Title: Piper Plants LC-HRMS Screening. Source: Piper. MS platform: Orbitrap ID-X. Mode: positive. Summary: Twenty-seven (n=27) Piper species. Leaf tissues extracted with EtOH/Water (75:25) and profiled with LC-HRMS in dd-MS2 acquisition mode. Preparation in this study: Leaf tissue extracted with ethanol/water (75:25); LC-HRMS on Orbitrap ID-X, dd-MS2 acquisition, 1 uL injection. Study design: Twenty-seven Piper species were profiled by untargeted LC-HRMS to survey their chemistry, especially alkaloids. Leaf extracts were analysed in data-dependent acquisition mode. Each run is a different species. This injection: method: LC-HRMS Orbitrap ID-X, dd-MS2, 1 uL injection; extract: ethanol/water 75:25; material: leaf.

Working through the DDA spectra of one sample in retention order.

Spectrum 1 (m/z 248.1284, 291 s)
56.0494 4
72.0443 11 C3H6NO+
91.0541 13 C7H7+
100.0460 4
115.0547 4
131.0493 5 C9H7O+
131.0857 100 C10H11+
141.0705 5 C11H9+
144.0571 8
159.0807 96 C11H11O+ loss of C3H7NO2
164.0705 6 C9H10NO2+ loss of C5H8O
175.0756 4
177.0916 43 C11H13O2+ loss of C3H5NO
179.1061 6 C11H15O2+ loss of C3H3NO
189.9862 4
222.1058 4
Annotation: Ion formula C14H18NO3+; adduct and structure open. Likely class: Tetrahydroisoquinolines.

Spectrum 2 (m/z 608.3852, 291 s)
85.0281 3
87.0439 14 C4H7O2+
89.0595 100 C4H9O2+ (*CCOCCO)
97.0282 3
103.0383 5 C4H7O3+
127.0389 7 C6H7O3+
133.0859 42 C6H13O3+ (*CCOCCOCCO)
177.1130 5 C8H17O4+ (*CCOCCOCCOCCO)
441.0943 3
Annotation: C26H54O14, seen as [M+NH4]+; assigned to HO-PEG13-OH, OCCOCCOCCOCCOCCOCCOCCOCCOCCOCCOCCOCCOCCO. Likely class: Organooxygen compounds.
Chance of each structure for C26H54O14 [M+NH4]+: 96% HO-PEG13-OH, OCCOCCOCCOCCOCCOCCOCCOCCOCCOCCOCCOCCOCCO; 4% not listed

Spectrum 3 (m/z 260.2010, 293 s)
55.0541 3
57.0700 3
60.0445 4 C2H6NO+
70.0652 6 C4H8N+
81.0697 18 C6H9+
84.9526 3
93.0699 6 C7H9+
95.0855 6 C7H11+
98.0602 3
105.0698 10 C8H9+
107.0854 10 C8H11+
109.1013 4
117.0697 3
119.0857 11 C9H11+
121.1013 5 C9H13+
129.0097 3
131.0858 19 C10H11+
133.1017 3
145.1013 48 C11H13+
157.1018 3
158.1082 3
159.1169 85 C12H15+
173.1328 9 C13H17+ loss of C4H9NO
186.1402 4
201.1639 100 C15H21+ loss of C2H5NO
204.1386 4
Annotation: Ion formula C17H26NO+; adduct and structure open.

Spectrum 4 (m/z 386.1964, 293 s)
93.0704 4
105.0697 6 C8H9+
133.0648 10 C9H9O+
136.0758 5 C8H10NO+
137.0596 11 C8H9O2+
145.0648 12 C10H9O+
151.0752 7 C9H11O2+
163.0627 21 C9H9NO2+•
165.0910 97 C10H13O2+
176.0721 4
177.0786 9
180.1020 45 C10H14NO2+
190.0872 5
196.0968 13 C10H14NO3+
203.1054 4
208.0969 100 C11H14NO3+
210.1132 3
220.0971 12 C12H14NO3+
222.1128 28 C12H16NO3+
236.9110 4
362.0458 3
386.1976 4 C22H28NO5+ (precursor)
Annotation: Ion formula C22H28NO5+; adduct and structure open.

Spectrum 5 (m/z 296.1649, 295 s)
58.0651 100 C3H8N+
191.0856 13 C15H11+
219.0808 16 C16H11O+ loss of C3H11NO
220.0886 1
236.0835 1
251.1069 8 C17H15O2+ loss of C2H7N
296.1647 2 C19H22NO2+ (precursor)
Annotation: Ion C19H22NO2+, likely [M]+ of C19H22NO2; structure open. Likely class: Aporphines.
Chance of each structure for C19H22NO2 [M]+: 14% COc1ccc2c(c1O)-c1cccc3c1C(C2)[N+](C)(C)CC3; 12% COc1cc2c3c(c1O)-c1ccccc1CC3[N+](C)(C)CC2 (in silico); 8% Annonamine, COc1c(O)cc2c3c1-c1ccccc1CC3[N+](C)(C)CC2; 66% not listed
